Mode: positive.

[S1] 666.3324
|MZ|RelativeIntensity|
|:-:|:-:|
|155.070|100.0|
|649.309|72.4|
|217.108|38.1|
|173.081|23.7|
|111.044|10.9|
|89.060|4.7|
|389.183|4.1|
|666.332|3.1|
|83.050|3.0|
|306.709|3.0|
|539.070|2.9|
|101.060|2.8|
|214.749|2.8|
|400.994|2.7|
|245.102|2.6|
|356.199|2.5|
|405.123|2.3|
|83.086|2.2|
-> C30H52NO15+; most likely C30H48O15 as [M+NH4]+. No structure assigned. Likely class: Carboxylic acids and derivatives. It comes off at 4.5 min.
Peak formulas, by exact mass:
  666.332 = C30H52NO15+ (precursor)
  649.309 = C30H49O15+ loss of NH3
  217.108 = C10H17O5+
  173.081 = C8H13O4+
  155.070 = C8H11O3+
  111.044 = C6H7O2+
  89.060 = C4H9O2+
Possible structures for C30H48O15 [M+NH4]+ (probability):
  O=C1CCCCC(=O)OCCOCCOC(=O)CCCCC(=O)OCCOCCOC(=O)CCCCC(=O)OCCOCCO1 (in silico): 21%
  other: 79%

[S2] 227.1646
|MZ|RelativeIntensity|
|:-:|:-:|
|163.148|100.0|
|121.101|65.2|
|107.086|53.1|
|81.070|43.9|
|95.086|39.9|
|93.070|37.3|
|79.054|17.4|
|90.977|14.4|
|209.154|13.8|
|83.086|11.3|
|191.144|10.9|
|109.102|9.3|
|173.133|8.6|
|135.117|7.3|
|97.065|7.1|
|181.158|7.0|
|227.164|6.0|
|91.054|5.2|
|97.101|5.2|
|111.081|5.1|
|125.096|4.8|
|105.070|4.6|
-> C13H23O3+; most likely C13H22O3 as [M+H]+. No structure assigned. It comes off at 4.5 min.
Peak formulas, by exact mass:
  227.164 = C13H23O3+ (precursor)
  209.154 = C13H21O2+ loss of H2O
  191.144 = C13H19O+ loss of 2 H2O
  181.158 = C12H21O+ loss of CH2O2
  173.133 = C13H17+ loss of 3 H2O
  163.148 = C12H19+ loss of CH2O2 + H2O
  135.117 = C10H15+ loss of C3H8O3
  125.096 = C8H13O+
  121.101 = C9H13+
  111.081 = C7H11O+
  109.102 = C8H13+
  107.086 = C8H11+
  105.070 = C8H9+
  97.101 = C7H13+
  97.065 = C6H9O+
  95.086 = C7H11+
  93.070 = C7H9+
  91.054 = C7H7+
  83.086 = C6H11+
  81.070 = C6H9+
  79.054 = C6H7+

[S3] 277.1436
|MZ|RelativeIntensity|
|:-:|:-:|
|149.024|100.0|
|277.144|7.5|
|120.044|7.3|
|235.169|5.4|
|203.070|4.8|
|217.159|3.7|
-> Ion formula C16H21O4+; adduct and structure open. It comes off at 4.5 min.
Peak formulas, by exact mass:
  277.144 = C16H21O4+ (precursor)
  203.070 = C12H11O3+ loss of C4H10O
  149.024 = C8H5O3+

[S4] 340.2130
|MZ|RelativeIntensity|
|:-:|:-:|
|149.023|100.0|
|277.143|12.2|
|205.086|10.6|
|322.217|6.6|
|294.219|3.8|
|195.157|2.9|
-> C18H30NO5+; most likely C18H26O5 as [M+NH4]+. No structure assigned. Likely class: Benzene and substituted derivatives. It comes off at 4.6 min.
Peak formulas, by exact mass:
  277.143 = C16H21O4+ loss of C2H9NO
  149.023 = C8H5O3+

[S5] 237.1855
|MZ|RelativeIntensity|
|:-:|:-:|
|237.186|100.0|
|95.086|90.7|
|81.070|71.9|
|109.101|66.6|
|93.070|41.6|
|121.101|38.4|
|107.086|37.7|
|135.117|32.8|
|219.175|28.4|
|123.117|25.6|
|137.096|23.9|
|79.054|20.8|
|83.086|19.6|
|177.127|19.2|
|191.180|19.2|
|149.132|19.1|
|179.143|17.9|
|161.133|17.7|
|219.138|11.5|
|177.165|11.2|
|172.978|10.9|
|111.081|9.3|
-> Ion formula C15H25O2+; adduct and structure open. It comes off at 4.6 min.
Peak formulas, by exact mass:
  237.186 = C15H25O2+ (precursor)
  219.175 = C15H23O+ loss of H2O
  191.180 = C14H23+ loss of CH2O2
  179.143 = C12H19O+ loss of C3H6O
  177.165 = C13H21+ loss of C2H4O2
  177.127 = C12H17O+ loss of C3H8O
  161.133 = C12H17+ loss of C3H8O2
  149.132 = C11H17+ loss of C4H8O2
  137.096 = C9H13O+
  135.117 = C10H15+
  123.117 = C9H15+
  121.101 = C9H13+
  111.081 = C7H11O+
  109.101 = C8H13+
  107.086 = C8H11+
  95.086 = C7H11+
  93.070 = C7H9+
  83.086 = C6H11+
  81.070 = C6H9+
  79.054 = C6H7+

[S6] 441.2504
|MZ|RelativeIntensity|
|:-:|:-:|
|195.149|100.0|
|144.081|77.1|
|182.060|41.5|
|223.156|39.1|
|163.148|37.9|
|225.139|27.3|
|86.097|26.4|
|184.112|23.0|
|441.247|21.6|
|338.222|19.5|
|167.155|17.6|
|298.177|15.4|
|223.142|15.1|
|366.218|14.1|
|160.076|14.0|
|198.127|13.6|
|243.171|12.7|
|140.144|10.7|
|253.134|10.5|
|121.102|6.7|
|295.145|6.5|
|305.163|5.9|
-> C24H33N4O4+; most likely C24H32N4O4 as [M+H]+. No structure assigned. Likely class: Carboxylic acids and derivatives. It comes off at 4.6 min.
Peak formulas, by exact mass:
  441.247 = C24H33N4O4+ (precursor)
  366.218 = C22H28N3O2+ loss of C2H5NO2
  338.222 = C21H28N3O+
  298.177 = C14H24N3O4+
  295.145 = C18H19N2O2+
  253.134 = C16H17N2O+
  243.171 = C12H23N2O3+
  225.139 = C15H17N2+
  223.156 = C11H19N4O+
  198.127 = C14H16N+
  195.149 = C11H19N2O+
  184.112 = C13H14N+
  182.060 = C12H8NO+
  167.155 = C10H19N2+
  163.148 = C12H19+
  160.076 = C10H10NO+
  144.081 = C10H10N+
  140.144 = C9H18N+
  121.102 = C9H13+
  86.097 = C5H12N+

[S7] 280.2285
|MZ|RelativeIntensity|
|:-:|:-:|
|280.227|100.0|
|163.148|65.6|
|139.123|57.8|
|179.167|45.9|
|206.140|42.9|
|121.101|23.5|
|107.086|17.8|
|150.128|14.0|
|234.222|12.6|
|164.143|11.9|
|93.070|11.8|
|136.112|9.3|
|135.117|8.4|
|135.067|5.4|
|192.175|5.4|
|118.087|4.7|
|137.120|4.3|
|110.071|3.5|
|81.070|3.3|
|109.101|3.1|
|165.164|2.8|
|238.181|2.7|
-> Ion formula C17H30NO2+; adduct and structure open. Likely class: Carboxylic acids and derivatives. It comes off at 4.6 min.
Peak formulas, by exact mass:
  280.227 = C17H30NO2+ (precursor)
  238.181 = C14H24NO2+ loss of C3H6
  234.222 = C16H28N+ loss of CH2O2
  192.175 = C13H22N+ loss of C4H8O2
  165.164 = C12H21+
  164.143 = C11H18N+
  163.148 = C12H19+
  150.128 = C10H16N+
  136.112 = C9H14N+
  135.117 = C10H15+
  121.101 = C9H13+
  118.087 = C5H12NO2+
  109.101 = C8H13+
  107.086 = C8H11+
  93.070 = C7H9+
  81.070 = C6H9+

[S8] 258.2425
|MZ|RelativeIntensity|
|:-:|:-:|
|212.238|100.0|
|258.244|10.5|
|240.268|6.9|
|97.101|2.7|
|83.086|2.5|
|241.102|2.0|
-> C15H32NO2+; most likely C15H31NO2 as [M+H]+. No structure assigned. Likely class: Carboxylic acids and derivatives. It comes off at 4.6 min.
Peak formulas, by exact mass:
  258.244 = C15H32NO2+ (precursor)
  212.238 = C14H30N+ loss of CH2O2
Possible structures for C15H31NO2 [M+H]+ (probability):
  2-(tridecylamino)acetic acid, CCCCCCCCCCCCCNCC(=O)O: 21%
  other: 79%

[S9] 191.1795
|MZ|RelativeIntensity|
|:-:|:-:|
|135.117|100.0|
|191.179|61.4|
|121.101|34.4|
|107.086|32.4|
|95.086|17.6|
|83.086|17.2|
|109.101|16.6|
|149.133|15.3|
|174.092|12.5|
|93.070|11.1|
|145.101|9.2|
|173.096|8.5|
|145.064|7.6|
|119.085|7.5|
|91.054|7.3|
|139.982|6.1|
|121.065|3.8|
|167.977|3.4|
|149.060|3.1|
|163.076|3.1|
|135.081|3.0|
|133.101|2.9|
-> Ion formula C14H23+; adduct and structure open. It comes off at 4.7 min.
Peak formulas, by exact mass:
  191.179 = C14H23+ (precursor)
  149.133 = C11H17+ loss of C3H6
  135.117 = C10H15+ loss of C4H8
  121.101 = C9H13+ loss of C5H10
  119.085 = C9H11+ loss of C5H12
  109.101 = C8H13+ loss of C6H10
  107.086 = C8H11+ loss of C6H12
  95.086 = C7H11+ loss of C7H12
  93.070 = C7H9+ loss of C7H14
  91.054 = C7H7+
  83.086 = C6H11+

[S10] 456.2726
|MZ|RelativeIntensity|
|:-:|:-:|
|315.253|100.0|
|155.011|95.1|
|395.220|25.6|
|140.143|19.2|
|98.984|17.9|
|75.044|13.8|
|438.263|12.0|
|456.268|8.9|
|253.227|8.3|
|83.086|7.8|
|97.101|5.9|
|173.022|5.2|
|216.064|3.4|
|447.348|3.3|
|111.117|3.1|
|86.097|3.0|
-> C20H43NO8P+; most likely C20H42NO8P as [M+H]+. No structure assigned. Likely class: Glycerophospholipids. It comes off at 4.7 min.
Peak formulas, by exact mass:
  456.268 = C20H43NO8P+ (precursor)
  438.263 = C20H41NO7P+ loss of H2O
  395.220 = C18H36O7P+ loss of C2H7NO
  315.253 = C18H35O4+
  155.011 = C3H8O5P+
  140.143 = C9H18N+
  98.984 = H4O4P+
  97.101 = C7H13+
  83.086 = C6H11+
  75.044 = C3H7O2+

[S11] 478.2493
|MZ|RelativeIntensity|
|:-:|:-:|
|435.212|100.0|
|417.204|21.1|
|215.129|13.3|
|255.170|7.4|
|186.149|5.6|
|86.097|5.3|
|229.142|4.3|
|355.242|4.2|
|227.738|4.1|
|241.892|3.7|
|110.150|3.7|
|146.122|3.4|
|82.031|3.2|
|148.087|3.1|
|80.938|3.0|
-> Unassigned. It comes off at 4.7 min.

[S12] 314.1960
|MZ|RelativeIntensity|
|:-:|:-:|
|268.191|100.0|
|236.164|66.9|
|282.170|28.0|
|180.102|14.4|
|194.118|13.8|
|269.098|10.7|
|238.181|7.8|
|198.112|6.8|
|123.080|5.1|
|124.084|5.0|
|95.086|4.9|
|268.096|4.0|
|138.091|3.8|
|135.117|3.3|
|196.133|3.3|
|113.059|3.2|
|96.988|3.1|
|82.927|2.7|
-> C16H28NO5+; most likely C16H27NO5 as [M+H]+. No structure assigned. It comes off at 4.7 min.
Peak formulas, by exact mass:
  282.170 = C15H24NO4+ loss of CH4O
  268.191 = C15H26NO3+ loss of CH2O2
  238.181 = C14H24NO2+ loss of C2H4O3
  236.164 = C14H22NO2+ loss of C2H6O3
  198.112 = C10H16NO3+
  194.118 = C11H16NO2+
  180.102 = C10H14NO2+
  123.080 = C8H11O+
  95.086 = C7H11+

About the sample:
Sample origin: Amycolatopsis
MS platform: Q-Exactive
Preparation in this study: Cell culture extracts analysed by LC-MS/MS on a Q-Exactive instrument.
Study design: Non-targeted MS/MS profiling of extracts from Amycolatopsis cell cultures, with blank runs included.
Method: Q-Exactive LC-MS/MS
Material: cell culture extract
Dataset: Amycolatopsis Extracts
Repository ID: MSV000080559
